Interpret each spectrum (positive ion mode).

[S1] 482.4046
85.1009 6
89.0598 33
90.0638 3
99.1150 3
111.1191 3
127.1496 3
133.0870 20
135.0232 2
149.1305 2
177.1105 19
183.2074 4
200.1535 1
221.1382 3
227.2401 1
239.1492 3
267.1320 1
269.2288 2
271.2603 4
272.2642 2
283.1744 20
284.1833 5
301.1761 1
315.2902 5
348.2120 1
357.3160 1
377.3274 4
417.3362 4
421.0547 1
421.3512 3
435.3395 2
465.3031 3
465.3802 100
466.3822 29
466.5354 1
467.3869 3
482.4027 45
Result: Composition C25H56NO7+; not identified further. Another ion of the same compound would help confirm this. It comes off at 6.7 min.
Peak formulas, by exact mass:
- m/z 482.4027 precursor
- m/z 465.3802 C25H53O7+
- m/z 283.1744 C12H27O7+
- m/z 85.1009 C6H13+

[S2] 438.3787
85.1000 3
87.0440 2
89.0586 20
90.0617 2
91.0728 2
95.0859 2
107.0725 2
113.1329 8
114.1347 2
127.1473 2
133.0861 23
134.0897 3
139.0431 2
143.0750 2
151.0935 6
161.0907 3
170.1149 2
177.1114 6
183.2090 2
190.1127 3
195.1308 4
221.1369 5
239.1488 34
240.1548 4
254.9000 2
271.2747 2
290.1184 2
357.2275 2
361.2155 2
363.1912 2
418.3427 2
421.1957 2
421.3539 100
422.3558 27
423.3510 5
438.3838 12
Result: Ion C23H52NO6+, likely [M+NH4]+ of C23H48O6; structure open. Class: Organooxygen compounds. It comes off at 6.7 min.
Peak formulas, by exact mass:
- m/z 421.3539 C23H49O6+
- m/z 239.1488 C10H23O6+
- m/z 113.1329 C8H17+
Structure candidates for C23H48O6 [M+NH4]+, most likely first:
- 2-[2-[2-[2-(2-tridecoxyethoxy)ethoxy]ethoxy]ethoxy]ethanol, CCCCCCCCCCCCCOCCOCCOCCOCCOCCO: 0.37
- CCCCCCCCCCC(C)COCCOCCOCCOCCOCCO (in silico): 0.03
- none of these: 0.60

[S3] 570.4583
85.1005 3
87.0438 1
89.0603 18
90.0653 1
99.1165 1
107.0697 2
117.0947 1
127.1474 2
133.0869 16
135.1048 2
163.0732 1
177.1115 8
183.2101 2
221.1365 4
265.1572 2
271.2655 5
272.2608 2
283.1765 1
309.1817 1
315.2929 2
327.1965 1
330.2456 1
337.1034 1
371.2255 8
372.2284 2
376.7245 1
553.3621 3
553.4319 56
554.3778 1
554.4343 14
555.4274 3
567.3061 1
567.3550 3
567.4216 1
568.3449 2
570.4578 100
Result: Ion C29H64NO9+, likely [M+NH4]+ of C29H60O9; structure open. It comes off at 6.7 min.
Peak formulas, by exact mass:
- m/z 570.4578 precursor
- m/z 553.4319 C29H61O9+
- m/z 371.2255 C16H35O9+
- m/z 177.1115 C8H17O4+
- m/z 89.0603 C4H9O2+
- m/z 85.1005 C6H13+
Structure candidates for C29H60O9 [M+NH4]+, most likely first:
- CCCCCCCCCCCCCOCCOCCOCCOCCOCCOCCOCCOCCO: 0.33
- CC(C)CCCCCCCCCCOCCOCCOCCOCCOCCOCCOCCOCCO: 0.07
- none of these: 0.60

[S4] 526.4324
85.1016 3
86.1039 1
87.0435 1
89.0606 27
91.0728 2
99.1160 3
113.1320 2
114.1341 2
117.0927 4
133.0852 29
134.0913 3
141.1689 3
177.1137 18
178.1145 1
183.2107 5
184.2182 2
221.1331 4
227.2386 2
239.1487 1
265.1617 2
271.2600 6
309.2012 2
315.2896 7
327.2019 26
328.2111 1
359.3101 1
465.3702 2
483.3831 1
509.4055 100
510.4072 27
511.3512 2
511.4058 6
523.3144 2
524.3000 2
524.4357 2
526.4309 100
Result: Ion C27H60NO8+, likely [M+NH4]+ of C27H56O8; structure open. Class: Organooxygen compounds. It comes off at 6.8 min.
Peak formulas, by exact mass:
- m/z 526.4309 precursor
- m/z 509.4055 C27H57O8+
- m/z 327.2019 C14H31O8+
- m/z 183.2107 C13H27+
Structure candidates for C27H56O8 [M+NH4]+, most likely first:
- CCCCCCCCCCCCCOCCOCCOCCOCCOCCOCCOCCO: 0.23
- CC(C)CCCCCCCCCCOCCOCCOCCOCCOCCOCCOCCO: 0.16
- none of these: 0.61

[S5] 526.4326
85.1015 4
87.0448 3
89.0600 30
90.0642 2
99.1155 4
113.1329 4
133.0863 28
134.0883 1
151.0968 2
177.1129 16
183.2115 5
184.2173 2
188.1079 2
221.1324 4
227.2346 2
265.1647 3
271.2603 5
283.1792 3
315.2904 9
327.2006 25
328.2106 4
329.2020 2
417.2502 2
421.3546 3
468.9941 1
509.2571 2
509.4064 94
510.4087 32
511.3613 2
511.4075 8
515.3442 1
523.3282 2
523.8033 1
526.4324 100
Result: Ion C27H60NO8+, likely [M+NH4]+ of C27H56O8; structure open. Class: Organooxygen compounds. It comes off at 6.8 min.
Peak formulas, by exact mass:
- m/z 526.4324 precursor
- m/z 509.4064 C27H57O8+
- m/z 327.2006 C14H31O8+
- m/z 183.2115 C13H27+
- m/z 113.1329 C8H17+
Structure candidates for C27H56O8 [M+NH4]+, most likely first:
- CCCCCCCCCCCCCOCCOCCOCCOCCOCCOCCOCCO: 0.23
- CC(C)CCCCCCCCCCOCCOCCOCCOCCOCCOCCOCCO: 0.16
- none of these: 0.61

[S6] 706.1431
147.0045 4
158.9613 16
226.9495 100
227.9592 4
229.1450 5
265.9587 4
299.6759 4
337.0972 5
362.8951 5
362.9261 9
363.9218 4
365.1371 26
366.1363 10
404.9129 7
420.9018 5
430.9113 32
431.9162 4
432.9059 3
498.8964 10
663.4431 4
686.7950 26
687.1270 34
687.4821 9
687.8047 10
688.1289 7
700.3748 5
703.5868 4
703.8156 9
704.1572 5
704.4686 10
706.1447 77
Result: C29H31BrF2N7O7+ fits the precursor and fragments; [M+H]+ of C29H30BrF2N7O7. Structure not assigned. It comes off at 10.4 min.
Peak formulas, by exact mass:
- m/z 706.1447 precursor
- m/z 687.1270 C29H28BrF2N7O6+•
- m/z 158.9613 C3H6BrF2+

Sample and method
Sample origin: Homo sapiens
Mass spectrometer: maXis
Material: feces
Dataset: Danone fermentation study
